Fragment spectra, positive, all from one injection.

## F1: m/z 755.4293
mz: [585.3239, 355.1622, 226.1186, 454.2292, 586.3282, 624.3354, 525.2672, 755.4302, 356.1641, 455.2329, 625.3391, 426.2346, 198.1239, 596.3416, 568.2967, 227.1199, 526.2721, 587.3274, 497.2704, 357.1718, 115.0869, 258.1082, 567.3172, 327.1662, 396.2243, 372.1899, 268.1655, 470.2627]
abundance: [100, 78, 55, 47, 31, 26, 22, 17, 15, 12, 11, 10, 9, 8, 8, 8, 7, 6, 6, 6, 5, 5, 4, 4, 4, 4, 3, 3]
ann: ["C26H45N6O9+ (C8H14N2O2 lost)", null, "C10H16N3O3+", null, null, "C28H46N7O9+ (C6H13NO2 lost)", "C23H37N6O8+", "precursor", null, null, null, null, "C9H16N3O2+", null, null, null, null, null, null, null, "C5H11N2O+", "C10H16N3O5+", null, null, null, null, null, null]
ID: Ion C34H59N8O11+, likely [M+H]+ of C34H58N8O11; structure open. RT 4.0 min.

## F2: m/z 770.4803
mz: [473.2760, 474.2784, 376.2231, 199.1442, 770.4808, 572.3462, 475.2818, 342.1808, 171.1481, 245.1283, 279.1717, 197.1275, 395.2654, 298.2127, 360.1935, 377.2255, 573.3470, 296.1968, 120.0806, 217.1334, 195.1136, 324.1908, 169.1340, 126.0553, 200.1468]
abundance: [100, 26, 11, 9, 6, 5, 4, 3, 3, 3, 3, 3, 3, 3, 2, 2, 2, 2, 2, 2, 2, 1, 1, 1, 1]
ann: ["C25H37N4O5+", null, null, "C10H19N2O2+", "precursor", null, null, null, null, null, null, null, null, null, null, null, null, null, null, null, null, null, null, null, null]
ID: Ion C40H64N7O8+, likely [M+H]+ of C40H63N7O8; structure open. Class: Polypeptides. RT 4.8 min.
Candidates for C40H63N7O8 [M+H]+, with the chance of each: 15% CC(C)CC(NC(=O)C(Cc1ccccc1)NC(=O)C1CCCN1C(=O)C1CCCN1C(=O)C(NC(=O)C(NC(=O)C(N)C(C)C)C(C)C)C(C)C)C(=O)O (in silico); 85% none of these

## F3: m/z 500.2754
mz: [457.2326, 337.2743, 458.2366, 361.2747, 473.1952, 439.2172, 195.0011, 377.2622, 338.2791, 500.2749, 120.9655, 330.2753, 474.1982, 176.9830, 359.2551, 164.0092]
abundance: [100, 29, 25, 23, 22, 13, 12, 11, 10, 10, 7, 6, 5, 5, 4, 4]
ann: ["C21H39NaO7P+ (C2H5N lost)", "C21H37O3+ (C2H7NNaO4P lost)", null, null, null, null, null, null, null, "precursor", null, null, null, null, "C21H36NaO3+ (C2H8NO4P lost)", "C2H8NNaO4P+"]
ID: Ion C23H44NNaO7P+, likely [M+Na]+ of C23H44NO7P; structure open. Class: Glycerophospholipids. RT 6.8 min.

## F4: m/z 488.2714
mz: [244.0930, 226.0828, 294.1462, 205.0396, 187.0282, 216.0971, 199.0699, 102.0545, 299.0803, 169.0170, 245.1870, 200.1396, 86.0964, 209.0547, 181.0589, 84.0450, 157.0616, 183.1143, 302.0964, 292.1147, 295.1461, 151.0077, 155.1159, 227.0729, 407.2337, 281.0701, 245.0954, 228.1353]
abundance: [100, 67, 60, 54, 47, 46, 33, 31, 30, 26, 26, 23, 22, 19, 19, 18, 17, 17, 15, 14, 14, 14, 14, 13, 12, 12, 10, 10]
ann: ["C9H14N3O5+", "C9H12N3O4+", "C16H22O5+•", null, null, "C8H14N3O4+", "C6H9N5O3+•", "C4H8NO2+", null, null, "C12H25N2O3+", "C9H18N3O2+", "C5H12N+", "C7H7N5O3+•", null, "C4H6NO+", "C6H9N2O3+", null, null, "C10H18N3O7+ (C11H20N2O lost)", null, null, null, "C17H9N+•", null, null, null, null]
ID: Ion C21H38N5O8+, likely [M+H]+ of C21H37N5O8; structure open. Class: Polypeptides. RT 3.6 min.
Candidates for C21H37N5O8 [M+H]+, with the chance of each: 6% CC(C)CC(NC(=O)C(CC(C)C)NC(=O)C(CC(N)=O)NC(=O)C(N)CCC(=O)O)C(=O)O (in silico); 5% CCC(C)C(NC(=O)C(CC(N)=O)NC(=O)C(N)CCC(=O)O)C(=O)NC(CC(C)C)C(=O)O (in silico); 3% CCC(C)C(NC(=O)C(CC(C)C)NC(=O)C(CC(N)=O)NC(=O)C(N)CCC(=O)O)C(=O)O (in silico); 86% none of these

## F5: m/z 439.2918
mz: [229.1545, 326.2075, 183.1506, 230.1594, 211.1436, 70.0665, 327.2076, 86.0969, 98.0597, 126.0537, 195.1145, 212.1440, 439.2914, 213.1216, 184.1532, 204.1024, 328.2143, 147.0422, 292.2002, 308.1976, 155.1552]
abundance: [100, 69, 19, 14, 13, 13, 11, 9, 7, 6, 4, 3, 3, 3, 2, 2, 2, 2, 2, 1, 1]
ann: ["C11H21N2O3+", "C16H28N3O4+ (C6H11NO lost)", null, null, "C11H19N2O2+", null, "C20H27N2O2+ (C2H12N2O3 lost)", "C5H12N+", "C5H8NO+", null, null, null, "precursor", null, null, null, null, null, null, null, null]
ID: Ion C22H39N4O5+, likely [M+H]+ of C22H38N4O5; structure open. Class: Polypeptides. RT 3.8 min.
Candidates for C22H38N4O5 [M+H]+, with the chance of each: 9% CC(C)CC(N)C(=O)N1CCCC1C(=O)N1CCCC1C(=O)NC(CC(C)C)C(=O)O; 7% CCC(C)C(N)C(=O)N1CCCC1C(=O)N1CCCC1C(=O)NC(CC(C)C)C(=O)O (in silico); 4% CCC(C)C(NC(=O)C1CCCN1C(=O)C1CCCN1C(=O)C(N)CC(C)C)C(=O)O (in silico); 4% CCC(C)C(N)C(=O)N1CCCC1C(=O)N1CCCC1C(=O)NC(C(=O)O)C(C)CC (in silico); 76% none of these

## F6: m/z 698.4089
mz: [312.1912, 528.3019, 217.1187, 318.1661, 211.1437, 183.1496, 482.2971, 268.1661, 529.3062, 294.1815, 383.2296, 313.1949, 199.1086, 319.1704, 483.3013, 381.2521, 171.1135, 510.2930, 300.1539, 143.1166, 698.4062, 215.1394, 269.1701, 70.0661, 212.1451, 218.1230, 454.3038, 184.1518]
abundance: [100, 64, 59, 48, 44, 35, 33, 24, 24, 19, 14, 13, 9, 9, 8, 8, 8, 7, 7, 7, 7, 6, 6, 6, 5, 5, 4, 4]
ann: ["C15H26N3O4+", "C24H42N5O8+ (C8H14N2O2 lost)", "C9H17N2O4+", "C13H24N3O6+", "C11H19N2O2+", "C10H19N2O+", null, "C13H22N3O3+", null, "C15H24N3O3+", "C18H31N4O5+", null, "C9H15N2O3+", null, null, null, "C8H15N2O2+", "C24H40N5O7+ (C8H16N2O3 lost)", null, null, "precursor", "C10H19N2O3+", null, "C4H8N+", null, null, null, null]
ID: Ion C32H56N7O10+, likely [M+H]+ of C32H55N7O10; structure open. Class: Polypeptides. RT 3.4 min.

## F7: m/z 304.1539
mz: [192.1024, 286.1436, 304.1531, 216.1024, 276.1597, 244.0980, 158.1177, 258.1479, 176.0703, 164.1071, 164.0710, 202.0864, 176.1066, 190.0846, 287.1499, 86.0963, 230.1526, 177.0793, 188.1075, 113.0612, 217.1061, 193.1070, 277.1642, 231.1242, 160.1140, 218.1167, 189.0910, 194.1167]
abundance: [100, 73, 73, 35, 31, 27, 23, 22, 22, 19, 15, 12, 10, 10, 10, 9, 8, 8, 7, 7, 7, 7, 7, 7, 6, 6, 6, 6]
ann: ["C11H14NO2+ (C6H8O2 lost)", "C17H20NO3+ (H2O lost)", "precursor", "C13H14NO2+ (C4H8O2 lost)", "C16H22NO3+ (CO lost)", null, "C8H16NO2+ (C9H6O2 lost)", null, "C10H10NO2+ (C7H12O2 lost)", "C10H14NO+ (C7H8O3 lost)", "C9H10NO2+ (C8H12O2 lost)", "C12H12NO2+ (C5H10O2 lost)", "C11H14NO+ (C6H8O3 lost)", null, null, "C5H12N+", null, null, "C12H14NO+ (C5H8O3 lost)", null, null, null, null, null, null, "C13H16NO2+ (C4H6O2 lost)", "C12H13O2+ (C5H9NO2 lost)", "C11H16NO2+ (C6H6O2 lost)"]
ID: Ion C17H22NO4+, likely [M+H]+ of C17H21NO4; structure open. RT 3.0 min.
Candidates for C17H21NO4 [M+H]+, with the chance of each: 16% CC1=C(C)C2(OC1=O)C(=O)CC1CCCCN3C(=O)CCC132; 5% CC1CC2CCCC3CC(=O)C=C4NC(=O)C(C)(C1=O)C43O2 (in silico); 3% CCC1C2C(CC=CN3C(=O)CCC23)OC12C=C(C)C(=O)O2 (in silico); 76% none of these

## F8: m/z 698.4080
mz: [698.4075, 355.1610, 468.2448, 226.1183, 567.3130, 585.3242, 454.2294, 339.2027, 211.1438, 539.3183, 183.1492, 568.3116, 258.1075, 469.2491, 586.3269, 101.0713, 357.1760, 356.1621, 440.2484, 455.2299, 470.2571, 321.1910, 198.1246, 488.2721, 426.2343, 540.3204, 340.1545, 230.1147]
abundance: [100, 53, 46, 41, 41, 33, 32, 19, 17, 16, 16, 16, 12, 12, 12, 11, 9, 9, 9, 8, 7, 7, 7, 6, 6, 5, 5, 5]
ann: ["precursor", null, "C21H34N5O7+", "C10H16N3O3+", "C26H43N6O8+ (C6H13NO2 lost)", "C26H45N6O9+ (C6H11NO lost)", "C20H32N5O7+", null, "C11H19N2O2+", "C25H43N6O7+ (C7H13NO3 lost)", "C10H19N2O+", null, "C8H14N6O4+•", null, null, "C4H9N2O+", null, null, "C19H38NO10+", null, "C16H36N7O9+", null, "C9H16N3O2+", "C21H38N5O8+", null, null, null, "C10H12N7+"]
ID: Ion C32H56N7O10+, likely [M+H]+ of C32H55N7O10; structure open. Class: Carboxylic acids and derivatives. RT 3.9 min.

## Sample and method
Source given for the study: food metagenome
Mass spectrometer: maXis
Method: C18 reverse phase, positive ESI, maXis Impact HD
Extract: ethanol-water
Material: food
Data set: GFOP - Food - Plate1-26;28
